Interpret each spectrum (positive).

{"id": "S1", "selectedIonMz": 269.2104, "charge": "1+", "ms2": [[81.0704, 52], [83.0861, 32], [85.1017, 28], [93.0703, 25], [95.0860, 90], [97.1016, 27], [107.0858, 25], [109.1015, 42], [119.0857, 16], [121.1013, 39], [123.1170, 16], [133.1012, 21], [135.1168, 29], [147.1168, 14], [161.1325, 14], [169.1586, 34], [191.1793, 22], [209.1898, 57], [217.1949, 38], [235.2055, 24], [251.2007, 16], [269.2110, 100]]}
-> Ion formula C16H29O3+; adduct and structure open. Elutes at 5.1 min.
Assigned peaks: m/z 269.2110 C16H29O3+ (precursor); m/z 251.2007 C16H27O2+ (loss of H2O); m/z 209.1898 C14H25O+ (loss of C2H4O2); m/z 191.1793 C14H23+ (loss of C2H6O3); m/z 169.1586 C11H21O+ (loss of C5H8O2); m/z 147.1168 C11H15+ (loss of C5H14O3); m/z 135.1168 C10H15+ (loss of C6H14O3); m/z 133.1012 C10H13+ (loss of C6H16O3); m/z 123.1170 C9H15+ (loss of C7H14O3); m/z 121.1013 C9H13+ (loss of C7H16O3); m/z 119.0857 C9H11+ (loss of C7H18O3); m/z 109.1015 C8H13+ (loss of C8H16O3); m/z 107.0858 C8H11+ (loss of C8H18O3); m/z 97.1016 C7H13+ (loss of C9H16O3); m/z 95.0860 C7H11+ (loss of C9H18O3); m/z 93.0703 C7H9+ (loss of C9H20O3); m/z 85.1017 C6H13+ (loss of C10H16O3); m/z 83.0861 C6H11+ (loss of C10H18O3); m/z 81.0704 C6H9+ (loss of C10H20O3)

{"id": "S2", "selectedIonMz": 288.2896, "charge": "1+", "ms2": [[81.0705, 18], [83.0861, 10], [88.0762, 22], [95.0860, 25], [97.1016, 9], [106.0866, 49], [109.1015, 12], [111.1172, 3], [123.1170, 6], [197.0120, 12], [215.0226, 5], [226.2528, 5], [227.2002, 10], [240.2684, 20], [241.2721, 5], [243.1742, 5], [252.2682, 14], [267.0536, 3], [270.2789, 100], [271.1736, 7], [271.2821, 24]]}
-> Ion formula C17H38NO2+; adduct and structure open. Elutes at 5.0 min.
Assigned peaks: m/z 270.2789 C17H36NO+ (loss of H2O); m/z 252.2682 C17H34N+ (loss of 2 H2O); m/z 240.2684 C16H34N+ (loss of CH4O2); m/z 226.2528 C15H32N+ (loss of C2H6O2); m/z 123.1170 C9H15+ (loss of C8H23NO2); m/z 109.1015 C8H13+ (loss of C9H25NO2); m/z 97.1016 C7H13+ (loss of C10H25NO2); m/z 95.0860 C7H11+ (loss of C10H27NO2); m/z 83.0861 C6H11+; m/z 81.0705 C6H9+

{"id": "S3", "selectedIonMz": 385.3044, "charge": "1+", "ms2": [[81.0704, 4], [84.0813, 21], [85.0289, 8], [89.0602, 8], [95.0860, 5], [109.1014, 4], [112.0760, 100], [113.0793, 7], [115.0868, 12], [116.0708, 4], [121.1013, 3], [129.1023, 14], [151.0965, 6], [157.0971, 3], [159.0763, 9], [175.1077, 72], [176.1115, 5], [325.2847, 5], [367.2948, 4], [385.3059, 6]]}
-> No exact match. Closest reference: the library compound, CCCCCCCCCCCCCCCC(=O)NCCCC(NC(C)=O)C(=O)O ([M+H]+ 413.3374), shifted by -28.0313 (-C2H4). 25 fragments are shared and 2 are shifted. So [M+H]+ of C21H40N2O4. Treat the relationship as a lead only. Elutes at 5.2 min.
Assigned peaks: m/z 385.3059 C21H41N2O4+ (precursor); m/z 367.2948 C21H39N2O3+ (loss of H2O); m/z 325.2847 C19H37N2O2+ (loss of C2H4O2); m/z 175.1077 C7H15N2O3+; m/z 157.0971 C7H13N2O2+; m/z 129.1023 C6H13N2O+; m/z 121.1013 C9H13+; m/z 116.0708 C5H10NO2+; m/z 115.0868 C5H11N2O+; m/z 112.0760 C6H10NO+; m/z 109.1014 C8H13+; m/z 95.0860 C7H11+; m/z 81.0704 C6H9+

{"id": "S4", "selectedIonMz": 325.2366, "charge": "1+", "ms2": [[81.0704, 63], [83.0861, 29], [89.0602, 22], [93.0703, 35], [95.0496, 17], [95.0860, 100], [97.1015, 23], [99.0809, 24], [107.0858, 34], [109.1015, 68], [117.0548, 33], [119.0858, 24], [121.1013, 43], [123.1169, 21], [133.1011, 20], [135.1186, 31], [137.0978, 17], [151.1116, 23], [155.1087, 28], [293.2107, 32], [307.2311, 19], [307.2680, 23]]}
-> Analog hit: FA 18:3 methyl ester | [M+H]+ | delta +31.9898 | +O2. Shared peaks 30, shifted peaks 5. Formula C19H32O4, [M+H]+. The scaffold is a hypothesis. Elutes at 5.2 min.
Assigned peaks: m/z 293.2107 C18H29O3+ (loss of CH4O); m/z 151.1116 C10H15O+ (loss of C9H18O3); m/z 133.1011 C10H13+ (loss of C9H20O4); m/z 123.1169 C9H15+; m/z 121.1013 C9H13+; m/z 119.0858 C9H11+; m/z 117.0548 C5H9O3+; m/z 109.1015 C8H13+; m/z 107.0858 C8H11+; m/z 97.1015 C7H13+; m/z 95.0860 C7H11+; m/z 95.0496 C6H7O+; m/z 93.0703 C7H9+; m/z 83.0861 C6H11+; m/z 81.0704 C6H9+

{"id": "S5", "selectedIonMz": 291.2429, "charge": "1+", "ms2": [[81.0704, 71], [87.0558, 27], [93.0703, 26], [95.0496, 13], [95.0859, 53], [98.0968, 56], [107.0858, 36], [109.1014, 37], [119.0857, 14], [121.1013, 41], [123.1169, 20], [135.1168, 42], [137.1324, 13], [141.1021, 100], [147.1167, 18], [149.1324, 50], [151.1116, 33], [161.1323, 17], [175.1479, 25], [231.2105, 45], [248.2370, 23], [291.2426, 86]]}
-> Best ion formula, uncertain: C18H31N2O+. Elutes at 5.2 min.
Assigned peaks: m/z 291.2426 C18H31N2O+ (precursor); m/z 248.2370 C17H30N+ (loss of HNCO); m/z 231.2105 C17H27+ (loss of CH4N2O); m/z 175.1479 C13H19+ (loss of C5H12N2O); m/z 161.1323 C12H17+ (loss of C6H14N2O); m/z 151.1116 C10H15O+ (loss of C8H16N2); m/z 149.1324 C11H17+ (loss of C7H14N2O); m/z 147.1167 C11H15+ (loss of C7H16N2O); m/z 141.1021 C7H13N2O+ (loss of C11H18); m/z 137.1324 C10H17+ (loss of C8H14N2O); m/z 135.1168 C10H15+ (loss of C8H16N2O); m/z 123.1169 C9H15+ (loss of C9H16N2O); m/z 121.1013 C9H13+ (loss of C9H18N2O); m/z 119.0857 C9H11+ (loss of C9H20N2O); m/z 109.1014 C8H13+ (loss of C10H18N2O); m/z 107.0858 C8H11+ (loss of C10H20N2O); m/z 98.0968 C6H12N+ (loss of C12H19NO); m/z 95.0859 C7H11+ (loss of C11H20N2O); m/z 95.0496 C6H7O+ (loss of C12H24N2); m/z 93.0703 C7H9+ (loss of C11H22N2O); m/z 87.0558 C3H7N2O+; m/z 81.0704 C6H9+

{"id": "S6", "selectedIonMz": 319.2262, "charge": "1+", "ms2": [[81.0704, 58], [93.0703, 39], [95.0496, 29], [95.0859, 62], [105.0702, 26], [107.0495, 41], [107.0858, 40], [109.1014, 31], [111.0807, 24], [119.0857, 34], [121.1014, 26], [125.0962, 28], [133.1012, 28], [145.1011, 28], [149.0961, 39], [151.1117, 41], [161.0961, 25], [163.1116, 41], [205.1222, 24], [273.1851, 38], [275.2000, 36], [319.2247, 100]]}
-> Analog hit: FA 18:3;O2 | [M+H-H2O]+ | delta +26.0157 | +C2H2. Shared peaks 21, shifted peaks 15. That gives C20H31O3+. Suggests C2H2 more (two carbons and a double bond). The formula is firmer than the structure. Elutes at 5.1 min.
Assigned peaks: m/z 319.2247 C20H31O3+ (precursor); m/z 275.2000 C18H27O2+ (loss of C2H4O); m/z 163.1116 C11H15O+ (loss of C9H16O2); m/z 161.0961 C11H13O+ (loss of C9H18O2); m/z 151.1117 C10H15O+ (loss of C10H16O2); m/z 149.0961 C10H13O+ (loss of C10H18O2); m/z 145.1011 C11H13+ (loss of C9H18O3); m/z 133.1012 C10H13+ (loss of C10H18O3); m/z 125.0962 C8H13O+ (loss of C12H18O2); m/z 121.1014 C9H13+ (loss of C11H18O3); m/z 119.0857 C9H11+; m/z 111.0807 C7H11O+; m/z 109.1014 C8H13+; m/z 107.0858 C8H11+; m/z 107.0495 C7H7O+; m/z 105.0702 C8H9+; m/z 95.0859 C7H11+; m/z 95.0496 C6H7O+; m/z 93.0703 C7H9+; m/z 81.0704 C6H9+

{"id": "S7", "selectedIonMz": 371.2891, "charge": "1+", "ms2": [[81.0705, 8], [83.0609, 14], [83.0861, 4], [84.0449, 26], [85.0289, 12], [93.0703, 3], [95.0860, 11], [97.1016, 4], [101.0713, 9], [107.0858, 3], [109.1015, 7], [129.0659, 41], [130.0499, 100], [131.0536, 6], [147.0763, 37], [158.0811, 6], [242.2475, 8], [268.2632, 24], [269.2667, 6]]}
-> Ion C20H39N2O4+, likely [M+H]+ of C20H38N2O4; structure open. Class: Carboxylic acids and derivatives. Elutes at 5.2 min.
Assigned peaks: m/z 268.2632 C17H34NO+ (loss of C3H5NO3); m/z 242.2475 C15H32NO+ (loss of C5H7NO3); m/z 158.0811 C7H12NO3+; m/z 147.0763 C5H11N2O3+; m/z 130.0499 C5H8NO3+; m/z 129.0659 C5H9N2O2+; m/z 109.1015 C8H13+; m/z 101.0713 C4H9N2O+; m/z 97.1016 C7H13+; m/z 95.0860 C7H11+; m/z 85.0289 C4H5O2+; m/z 84.0449 C4H6NO+; m/z 83.0609 C4H7N2+; m/z 81.0705 C6H9+
Possible structures for C20H38N2O4 [M+H]+ (probability): 5-amino-5-oxo-2-(pentadecanoylamino)pentanoic acid, CCCCCCCCCCCCCCC(=O)NC(CCC(N)=O)C(=O)O (in silico) (0.09); none of these (0.91)

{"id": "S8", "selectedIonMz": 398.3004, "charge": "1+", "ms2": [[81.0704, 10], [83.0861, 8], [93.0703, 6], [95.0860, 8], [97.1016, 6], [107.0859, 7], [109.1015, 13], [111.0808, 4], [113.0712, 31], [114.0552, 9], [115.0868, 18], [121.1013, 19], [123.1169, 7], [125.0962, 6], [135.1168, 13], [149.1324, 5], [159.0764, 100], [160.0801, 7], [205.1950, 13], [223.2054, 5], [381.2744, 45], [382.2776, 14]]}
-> Ion C21H40N3O4+, likely [M+H]+ of C21H39N3O4; structure open. Class: Carboxylic acids and derivatives. Elutes at 5.1 min.
Assigned peaks: m/z 381.2744 C21H37N2O4+ (loss of NH3); m/z 223.2054 C15H27O+ (loss of C6H13N3O3); m/z 205.1950 C15H25+ (loss of C6H15N3O4); m/z 159.0764 C6H11N2O3+; m/z 149.1324 C11H17+; m/z 135.1168 C10H15+; m/z 125.0962 C8H13O+; m/z 123.1169 C9H15+; m/z 121.1013 C9H13+; m/z 115.0868 C5H11N2O+; m/z 114.0552 C5H8NO2+; m/z 113.0712 C5H9N2O+; m/z 111.0808 C7H11O+; m/z 109.1015 C8H13+; m/z 107.0859 C8H11+; m/z 97.1016 C7H13+; m/z 95.0860 C7H11+; m/z 93.0703 C7H9+; m/z 83.0861 C6H11+; m/z 81.0704 C6H9+

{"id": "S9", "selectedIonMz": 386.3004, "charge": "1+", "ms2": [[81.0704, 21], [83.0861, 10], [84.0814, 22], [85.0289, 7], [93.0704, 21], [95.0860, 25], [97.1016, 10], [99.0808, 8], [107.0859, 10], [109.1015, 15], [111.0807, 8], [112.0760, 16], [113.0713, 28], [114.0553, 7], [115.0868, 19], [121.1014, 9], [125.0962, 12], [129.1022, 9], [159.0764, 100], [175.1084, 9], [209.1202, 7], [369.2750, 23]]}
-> Level 3: related to FA 12:1 amide of citrulline, with +C2H6 (+30.0470 Da). 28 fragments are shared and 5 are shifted. That gives C20H39N3O4 ([M+H]+). Treat the relationship as a lead only. Elutes at 5.1 min.
Assigned peaks: m/z 369.2750 C20H37N2O4+ (loss of NH3); m/z 159.0764 C6H11N2O3+; m/z 125.0962 C8H13O+; m/z 121.1014 C9H13+; m/z 115.0868 C5H11N2O+; m/z 114.0553 C5H8NO2+; m/z 113.0713 C5H9N2O+; m/z 111.0807 C7H11O+; m/z 109.1015 C8H13+; m/z 107.0859 C8H11+; m/z 99.0808 C6H11O+; m/z 97.1016 C7H13+; m/z 95.0860 C7H11+; m/z 93.0704 C7H9+; m/z 83.0861 C6H11+; m/z 81.0704 C6H9+

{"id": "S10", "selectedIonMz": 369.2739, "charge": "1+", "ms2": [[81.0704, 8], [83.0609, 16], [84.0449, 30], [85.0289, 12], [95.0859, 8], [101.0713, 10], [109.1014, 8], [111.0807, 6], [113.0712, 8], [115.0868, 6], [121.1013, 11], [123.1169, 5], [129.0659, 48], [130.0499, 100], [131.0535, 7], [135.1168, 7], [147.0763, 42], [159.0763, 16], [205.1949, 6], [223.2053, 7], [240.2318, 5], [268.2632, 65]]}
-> Ion formula C20H37N2O4+; adduct and structure open. Class: Carboxylic acids and derivatives. Possibly an in-source product of S9. Elutes at 5.1 min.
Assigned peaks: m/z 268.2632 C17H34NO+ (loss of C3H3NO3); m/z 240.2318 C15H30NO+ (loss of C5H7NO3); m/z 223.2053 C15H27O+ (loss of C5H10N2O3); m/z 205.1949 C15H25+ (loss of C5H12N2O4); m/z 159.0763 C6H11N2O3+; m/z 147.0763 C5H11N2O3+; m/z 135.1168 C10H15+; m/z 130.0499 C5H8NO3+; m/z 129.0659 C5H9N2O2+; m/z 123.1169 C9H15+; m/z 121.1013 C9H13+; m/z 115.0868 C5H11N2O+; m/z 113.0712 C5H9N2O+; m/z 111.0807 C7H11O+; m/z 109.1014 C8H13+; m/z 101.0713 C4H9N2O+; m/z 95.0859 C7H11+; m/z 85.0289 C4H5O2+; m/z 84.0449 C4H6NO+; m/z 83.0609 C4H7N2+; m/z 81.0704 C6H9+

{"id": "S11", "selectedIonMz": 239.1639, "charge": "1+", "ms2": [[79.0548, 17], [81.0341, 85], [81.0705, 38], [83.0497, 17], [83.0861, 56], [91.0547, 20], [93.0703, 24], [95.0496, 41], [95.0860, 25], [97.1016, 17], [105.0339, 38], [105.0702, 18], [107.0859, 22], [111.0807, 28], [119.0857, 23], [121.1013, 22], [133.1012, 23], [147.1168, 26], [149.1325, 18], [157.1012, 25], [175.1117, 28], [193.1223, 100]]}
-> Ion formula C14H23O3+; adduct and structure open. Elutes at 5.0 min.
Assigned peaks: m/z 193.1223 C12H17O2+ (loss of C2H6O); m/z 175.1117 C12H15O+ (loss of C2H8O2); m/z 157.1012 C12H13+ (loss of C2H10O3); m/z 149.1325 C11H17+ (loss of C3H6O3); m/z 147.1168 C11H15+ (loss of C3H8O3); m/z 133.1012 C10H13+ (loss of C4H10O3); m/z 121.1013 C9H13+ (loss of C5H10O3); m/z 119.0857 C9H11+ (loss of C5H12O3); m/z 111.0807 C7H11O+ (loss of C7H12O2); m/z 107.0859 C8H11+ (loss of C6H12O3); m/z 105.0702 C8H9+ (loss of C6H14O3); m/z 105.0339 C7H5O+ (loss of C7H18O2); m/z 97.1016 C7H13+ (loss of C7H10O3); m/z 95.0860 C7H11+ (loss of C7H12O3); m/z 95.0496 C6H7O+ (loss of C8H16O2); m/z 93.0703 C7H9+ (loss of C7H14O3); m/z 91.0547 C7H7+ (loss of C7H16O3); m/z 83.0861 C6H11+ (loss of C8H12O3); m/z 83.0497 C5H7O+ (loss of C9H16O2); m/z 81.0705 C6H9+ (loss of C8H14O3); m/z 81.0341 C5H5O+ (loss of C9H18O2); m/z 79.0548 C6H7+ (loss of C8H16O3)

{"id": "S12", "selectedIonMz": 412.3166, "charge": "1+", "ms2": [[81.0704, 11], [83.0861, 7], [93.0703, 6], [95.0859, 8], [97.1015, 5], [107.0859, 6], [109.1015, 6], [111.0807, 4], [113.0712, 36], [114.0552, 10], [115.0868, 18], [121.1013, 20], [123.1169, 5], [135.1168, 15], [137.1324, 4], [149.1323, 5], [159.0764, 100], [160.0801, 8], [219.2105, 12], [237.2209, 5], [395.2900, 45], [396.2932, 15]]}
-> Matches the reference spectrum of FA 16:1 amide of citrulline: C22H41N3O4, ion [M+H]+. Compound class: N-acyl amide. Elutes at 5.2 min.
Assigned peaks: m/z 395.2900 C22H39N2O4+ (loss of NH3); m/z 237.2209 C16H29O+ (loss of C6H13N3O3); m/z 219.2105 C16H27+ (loss of C6H15N3O4); m/z 159.0764 C6H11N2O3+; m/z 149.1323 C11H17+; m/z 137.1324 C10H17+; m/z 135.1168 C10H15+; m/z 123.1169 C9H15+; m/z 121.1013 C9H13+; m/z 115.0868 C5H11N2O+; m/z 114.0552 C5H8NO2+; m/z 113.0712 C5H9N2O+; m/z 111.0807 C7H11O+; m/z 109.1015 C8H13+; m/z 107.0859 C8H11+; m/z 97.1015 C7H13+; m/z 95.0859 C7H11+; m/z 93.0703 C7H9+; m/z 83.0861 C6H11+; m/z 81.0704 C6H9+

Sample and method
Listed for the study as a whole: Homo sapiens, environmental samples
Mass spectrometer: Orbitrap (Q-Exactive)
Preparation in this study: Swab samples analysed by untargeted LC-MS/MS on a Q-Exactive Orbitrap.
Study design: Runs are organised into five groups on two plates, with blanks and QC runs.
Material: swab
